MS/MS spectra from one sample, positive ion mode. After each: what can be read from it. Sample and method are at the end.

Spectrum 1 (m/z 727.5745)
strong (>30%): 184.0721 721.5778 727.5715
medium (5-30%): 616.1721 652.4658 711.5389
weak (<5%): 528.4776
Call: Fragments are those of a sphingomyelin. Mass fits SM 36:3;O2, C41H79N2O6P, as [M+H]+. RT 336 s.
Peak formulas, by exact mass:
  528.4776 C35H62NO2+
  727.5715 C41H80N2O6P+ (precursor)

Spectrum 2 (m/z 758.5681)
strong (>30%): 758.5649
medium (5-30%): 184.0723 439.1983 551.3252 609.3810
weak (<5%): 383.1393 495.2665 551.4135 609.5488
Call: Fragments are those of a phosphatidylcholine. Mass fits PC 34:2, C42H80NO8P, as [M+H]+. Sum composition; the individual chains are not resolved. RT 340 s.
Peak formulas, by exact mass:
  184.0723 C5H15NO4P+
  758.5649 C42H81NO8P+ (precursor)

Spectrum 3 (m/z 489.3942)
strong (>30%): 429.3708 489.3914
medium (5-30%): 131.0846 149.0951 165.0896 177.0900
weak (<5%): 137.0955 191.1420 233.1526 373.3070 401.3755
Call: The ion is C31H53O4+. Confidence 0.98. RT 347 s.
Peak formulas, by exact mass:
  131.0846 C10H11+
  137.0955 C9H13O+
  149.0951 C10H13O+
  177.0900 C11H13O2+
  191.1420 C13H19O+
  233.1526 C15H21O2+
  401.3755 C28H49O+
  429.3708 C29H49O2+
  489.3914 C31H53O4+ (precursor)

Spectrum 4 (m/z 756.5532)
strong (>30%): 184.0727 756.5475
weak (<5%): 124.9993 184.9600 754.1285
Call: Lipid: PC 34:3 (C42H78NO8P, [M+H]+). RT 349 s.
Peak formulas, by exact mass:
  124.9993 C2H6O4P+
  184.0727 C5H15NO4P+
  756.5475 C42H79NO8P+ (precursor)

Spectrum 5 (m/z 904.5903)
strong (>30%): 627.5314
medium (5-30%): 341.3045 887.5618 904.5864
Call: Ion C47H87NO13P+, likely [M+NH4]+ of C47H83O13P; structure open. Class: Glycerophospholipids. Confidence 0.99. RT 355 s.
Peak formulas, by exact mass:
  341.3045 C21H41O3+
  627.5314 C41H71O4+
  887.5618 C47H84O13P+
  904.5864 C47H87NO13P+ (precursor)

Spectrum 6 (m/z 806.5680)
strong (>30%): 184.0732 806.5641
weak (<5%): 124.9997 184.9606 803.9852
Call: [M+H]+ of PC 38:6, C46H80NO8P (rule-based lipid annotation). RT 359 s.
Peak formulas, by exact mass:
  124.9997 C2H6O4P+
  184.0732 C5H15NO4P+
  806.5641 C46H81NO8P+ (precursor)

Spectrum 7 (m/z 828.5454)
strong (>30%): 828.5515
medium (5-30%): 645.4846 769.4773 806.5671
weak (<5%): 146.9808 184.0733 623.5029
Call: Ion C46H80NNaO8P+, likely [M+Na]+ of C46H80NO8P; structure open. Class: Glycerophospholipids. Confidence 0.90. RT 359 s.
Peak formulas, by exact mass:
  146.9808 C2H5NaO4P+
  769.4773 C43H71NaO8P+
  828.5515 C46H80NNaO8P+ (precursor)

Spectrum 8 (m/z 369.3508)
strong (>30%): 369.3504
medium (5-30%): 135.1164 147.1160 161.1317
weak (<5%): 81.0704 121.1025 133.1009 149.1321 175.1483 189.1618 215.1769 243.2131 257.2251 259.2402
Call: The ion is C27H45+. Class: Steroids and steroid derivatives. May be an in-source fragment. Confidence 1.00. RT 365 s.
Peak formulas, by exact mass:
  81.0704 C6H9+
  133.1009 C10H13+
  135.1164 C10H15+
  147.1160 C11H15+
  149.1321 C11H17+
  161.1317 C12H17+
  175.1483 C13H19+
  257.2251 C19H29+
  369.3504 C27H45+ (precursor)

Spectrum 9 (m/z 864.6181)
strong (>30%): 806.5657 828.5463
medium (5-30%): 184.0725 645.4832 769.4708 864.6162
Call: No annotation. RT 373 s.

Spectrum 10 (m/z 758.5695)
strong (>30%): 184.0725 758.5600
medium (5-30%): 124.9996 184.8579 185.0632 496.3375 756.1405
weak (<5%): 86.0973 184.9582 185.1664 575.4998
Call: [M+H]+ of PC 34:2, C42H80NO8P (rule-based lipid annotation). Only the total of carbons and double bonds is known. RT 379 s.
Peak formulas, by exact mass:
  86.0973 C5H12N+
  124.9996 C2H6O4P+
  184.0725 C5H15NO4P+
  496.3375 C24H51NO7P+
  758.5600 C42H81NO8P+ (precursor)

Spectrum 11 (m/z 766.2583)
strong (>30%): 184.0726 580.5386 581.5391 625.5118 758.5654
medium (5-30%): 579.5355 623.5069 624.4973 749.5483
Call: No confident match or formula. RT 384 s.

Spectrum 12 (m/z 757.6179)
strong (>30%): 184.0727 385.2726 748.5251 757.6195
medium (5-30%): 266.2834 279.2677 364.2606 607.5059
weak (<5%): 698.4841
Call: SM 38:2;O2, C43H85N2O6P, [M+H]+; sphingomyelin by its class-specific fragments. RT 396 s.
Peak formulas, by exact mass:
  184.0727 C5H15NO4P+
  266.2834 C18H36N+
  279.2677 C19H35O+
  364.2606 C18H39NO4P+
  757.6195 C43H86N2O6P+ (precursor)

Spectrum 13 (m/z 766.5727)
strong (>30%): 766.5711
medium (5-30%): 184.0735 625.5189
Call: Lipid: PC O-36:5 (C44H80NO7P, [M+H]+). RT 397 s.
Peak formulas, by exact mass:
  184.0735 C5H15NO4P+
  766.5711 C44H81NO7P+ (precursor)

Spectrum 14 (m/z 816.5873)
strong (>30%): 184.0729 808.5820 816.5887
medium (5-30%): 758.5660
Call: [M+H]+ of PC O-40:8, C48H82NO7P (rule-based lipid annotation). RT 398 s.
Peak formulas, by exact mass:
  184.0729 C5H15NO4P+
  816.5887 C48H83NO7P+ (precursor)

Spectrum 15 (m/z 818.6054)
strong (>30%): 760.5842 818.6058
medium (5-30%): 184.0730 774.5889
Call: Lipid: PC O-40:7 (C48H84NO7P, [M+H]+). RT 403 s.
Peak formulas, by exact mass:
  184.0730 C5H15NO4P+
  774.5889 C47H83O6P+•
  818.6058 C48H85NO7P+ (precursor)

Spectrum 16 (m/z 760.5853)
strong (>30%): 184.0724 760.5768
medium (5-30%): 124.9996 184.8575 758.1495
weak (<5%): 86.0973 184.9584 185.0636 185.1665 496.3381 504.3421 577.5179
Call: Level 3: PC 34:1 | C42H82NO8P | [M+H]+. RT 404 s.
Peak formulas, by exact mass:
  86.0973 C5H12N+
  124.9996 C2H6O4P+
  184.0724 C5H15NO4P+
  496.3381 C24H51NO7P+
  504.3421 C26H51NO6P+
  577.5179 C37H69O4+
  760.5768 C42H83NO8P+ (precursor)

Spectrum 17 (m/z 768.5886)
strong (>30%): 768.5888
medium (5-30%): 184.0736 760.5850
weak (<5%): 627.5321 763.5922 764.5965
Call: Level 3: PC O-36:4 | C44H82NO7P | [M+H]+. RT 405 s.
Peak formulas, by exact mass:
  184.0736 C5H15NO4P+
  627.5321 C41H71O4+
  768.5888 C44H83NO7P+ (precursor)

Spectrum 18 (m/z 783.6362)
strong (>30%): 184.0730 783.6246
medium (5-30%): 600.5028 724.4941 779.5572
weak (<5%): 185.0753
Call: [M+H]+ of SM 40:3;O2, C45H87N2O6P (rule-based lipid annotation). RT 408 s.
Peak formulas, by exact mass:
  184.0730 C5H15NO4P+

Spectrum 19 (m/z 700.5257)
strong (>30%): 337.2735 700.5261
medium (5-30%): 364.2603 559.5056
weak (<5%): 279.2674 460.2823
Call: The ion is C39H75NO7P+. Class: Glycerophospholipids. Confidence 1.00. RT 409 s.
Peak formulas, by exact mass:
  279.2674 C19H35O+
  337.2735 C21H37O3+
  364.2603 C18H39NO4P+
  460.2823 C23H43NO6P+
  559.5056 C37H67O3+
  700.5261 C39H75NO7P+ (precursor)

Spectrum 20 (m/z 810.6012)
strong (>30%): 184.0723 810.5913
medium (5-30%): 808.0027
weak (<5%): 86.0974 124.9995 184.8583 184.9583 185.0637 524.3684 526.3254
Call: Lipid: PC 38:4 (C46H84NO8P, [M+H]+). RT 412 s.
Peak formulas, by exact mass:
  124.9995 C2H6O4P+
  184.0723 C5H15NO4P+
  524.3684 C26H55NO7P+
  810.5913 C46H85NO8P+ (precursor)

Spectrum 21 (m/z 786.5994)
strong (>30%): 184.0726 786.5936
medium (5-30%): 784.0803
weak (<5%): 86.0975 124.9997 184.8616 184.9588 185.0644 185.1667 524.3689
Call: Level 3: PC 36:2 | C44H84NO8P | [M+H]+. RT 414 s.
Peak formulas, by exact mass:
  124.9997 C2H6O4P+
  184.0726 C5H15NO4P+
  524.3689 C26H55NO7P+
  786.5936 C44H85NO8P+ (precursor)

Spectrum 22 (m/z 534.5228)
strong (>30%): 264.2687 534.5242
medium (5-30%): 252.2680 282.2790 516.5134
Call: The ion is C35H68NO2+. Class: Sphingolipids. Confidence 1.00. RT 430 s.
Peak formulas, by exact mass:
  252.2680 C17H34N+
  264.2687 C18H34N+
  282.2790 C18H36NO+
  516.5134 C35H66NO+
  534.5242 C35H68NO2+ (precursor)

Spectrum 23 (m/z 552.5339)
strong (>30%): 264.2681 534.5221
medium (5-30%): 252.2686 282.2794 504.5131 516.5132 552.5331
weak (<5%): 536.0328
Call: ceramide; Cer 18:1;O2/17:0; C35H69NO3; [M+H]+. RT 430 s.
Peak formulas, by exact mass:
  252.2686 C17H34N+
  264.2681 C18H34N+
  282.2794 C18H36NO+
  504.5131 C34H66NO+
  516.5132 C35H66NO+
  534.5221 C35H68NO2+
  552.5331 C35H70NO3+ (precursor)

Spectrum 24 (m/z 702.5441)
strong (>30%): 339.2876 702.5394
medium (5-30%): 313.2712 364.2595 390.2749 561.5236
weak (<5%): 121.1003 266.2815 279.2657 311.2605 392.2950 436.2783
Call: Ion C39H77NO7P+, likely [M+H]+ of C39H76NO7P; structure open. Class: Glycerophospholipids. Confidence 0.99. RT 434 s.
Peak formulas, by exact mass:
  121.1003 C9H13+
  339.2876 C21H39O3+
  364.2595 C18H39NO4P+
  390.2749 C20H41NO4P+
  561.5236 C37H69O3+
  702.5394 C39H77NO7P+ (precursor)

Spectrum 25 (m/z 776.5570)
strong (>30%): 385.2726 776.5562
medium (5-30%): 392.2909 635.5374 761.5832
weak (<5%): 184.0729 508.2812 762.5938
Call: The ion is C45H79NO7P+. Class: Glycerophospholipids. Confidence 1.00. RT 435 s.
Peak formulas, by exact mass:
  184.0729 C5H15NO4P+
  392.2909 C20H43NO4P+
  508.2812 C27H43NO6P+
  776.5562 C45H79NO7P+ (precursor)

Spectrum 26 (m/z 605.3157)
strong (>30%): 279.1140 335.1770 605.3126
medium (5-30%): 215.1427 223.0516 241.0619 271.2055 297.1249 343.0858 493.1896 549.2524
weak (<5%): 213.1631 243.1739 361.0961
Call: Level 3: C33H50O6P2 | [M+H]+ | Bis (2,4-di-tert-butylphenyl) pentaerythritol diphosphite or isomer | CC(C)(C)c1ccc(OP2OCC3(CO2)COP(Oc2ccc(C(C)(C)C)cc2C(C)(C)C)OC3)c(C(C)(C)C)c1. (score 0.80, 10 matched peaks). RT 439 s.
Peak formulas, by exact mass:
  213.1631 C16H21+
  215.1427 C15H19O+
  223.0516 C11H12O3P+
  243.1739 C17H23O+
  271.2055 C19H27O+
  279.1140 C15H20O3P+
  335.1770 C19H28O3P+
  605.3126 C33H51O6P2+ (precursor)

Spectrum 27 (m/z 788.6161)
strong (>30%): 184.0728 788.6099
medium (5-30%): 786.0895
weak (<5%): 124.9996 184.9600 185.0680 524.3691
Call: Fragments are those of a phosphatidylcholine. Mass fits PC 36:1, C44H86NO8P, as [M+H]+. Sum composition; the individual chains are not resolved. RT 441 s.
Peak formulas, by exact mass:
  124.9996 C2H6O4P+
  184.0728 C5H15NO4P+
  524.3691 C26H55NO7P+
  788.6099 C44H87NO8P+ (precursor)

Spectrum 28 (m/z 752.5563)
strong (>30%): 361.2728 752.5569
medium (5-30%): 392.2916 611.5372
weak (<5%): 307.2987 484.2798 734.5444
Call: Lipid PE O-38:5 (C43H78NO7P, [M+H]+); chains and positions are not fixed. Confidence 0.99. RT 443 s.
Peak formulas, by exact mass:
  307.2987 C21H39O+
  361.2728 C23H37O3+
  392.2916 C20H43NO4P+
  484.2798 C25H43NO6P+
  611.5372 C41H71O3+
  734.5444 C43H77NO6P+
  752.5569 C43H79NO7P+ (precursor)

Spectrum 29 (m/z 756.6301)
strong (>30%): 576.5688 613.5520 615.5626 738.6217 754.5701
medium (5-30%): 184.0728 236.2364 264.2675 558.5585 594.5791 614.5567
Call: Lipid HexCer 38:1;O2 (C44H85NO8, [M+H]+); chains and positions are not fixed. Confidence 0.98. RT 448 s.
Peak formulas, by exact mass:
  236.2364 C16H30N+
  264.2675 C18H34N+
  558.5585 C38H72NO+
  576.5688 C38H74NO2+
  594.5791 C38H76NO3+
  613.5520 C41H73O3+
  738.6217 C44H84NO7+

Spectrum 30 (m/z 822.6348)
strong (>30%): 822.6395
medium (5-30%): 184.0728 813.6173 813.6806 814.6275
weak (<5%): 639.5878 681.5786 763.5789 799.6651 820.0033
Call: ether phosphatidylcholine; PC O-40:5; C48H88NO7P; [M+H]+. RT 457 s.
Peak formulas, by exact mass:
  184.0728 C5H15NO4P+
  639.5878 C47H75+
  822.6395 C48H89NO7P+ (precursor)

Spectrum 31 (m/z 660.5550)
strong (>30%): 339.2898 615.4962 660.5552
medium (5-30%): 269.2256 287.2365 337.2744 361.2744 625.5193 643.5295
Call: [M+NH4]+ of DG 18:1_20:4, C41H70O5 (rule-based lipid annotation). Chain lengths come from the fragments; sn-positions and double-bond positions are open. RT 460 s.
Peak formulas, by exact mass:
  269.2256 C20H29+
  287.2365 C20H31O+
  337.2744 C21H37O3+
  339.2898 C21H39O3+
  361.2744 C23H37O3+
  615.4962 C39H67O5+
  625.5193 C41H69O4+
  643.5295 C41H71O5+
  660.5552 C41H74NO5+ (precursor)

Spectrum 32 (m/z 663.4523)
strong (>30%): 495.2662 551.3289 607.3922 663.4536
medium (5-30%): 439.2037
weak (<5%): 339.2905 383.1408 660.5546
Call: [M+H]+, C42H63O4P, CC(C)(C)c1ccc(OP(=O)(Oc2ccc(C(C)(C)C)cc2C(C)(C)C)Oc2ccc(C(C)(C)C)cc2C(C)(C)C)c(C(C)(C)C)c1, Tris(2,4-di-tert-butylphenyl)phosphate [level 2]. Belongs to Organic acids and derivatives > Organic phosphoric acids and derivatives. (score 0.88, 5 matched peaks). RT 461 s.
Peak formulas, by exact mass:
  383.1408 C22H24O4P+
  439.2037 C26H32O4P+
  495.2662 C30H40O4P+
  551.3289 C34H48O4P+
  607.3922 C38H56O4P+
  663.4536 C42H64O4P+ (precursor)

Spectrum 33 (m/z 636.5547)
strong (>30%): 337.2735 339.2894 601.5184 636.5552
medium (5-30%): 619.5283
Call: DG 18:1_18:2, C39H70O5, [M+NH4]+; diacylglycerol by its class-specific fragments. Double-bond positions are not determined. RT 463 s.
Peak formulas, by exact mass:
  337.2735 C21H37O3+
  339.2894 C21H39O3+
  601.5184 C39H69O4+
  619.5283 C39H71O5+
  636.5552 C39H74NO5+ (precursor)

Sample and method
Sample: run type: pooled QC
Dataset: Metabolomics Workbench ST000670 - GNPS - Exposure to high fat diets and bisphenol
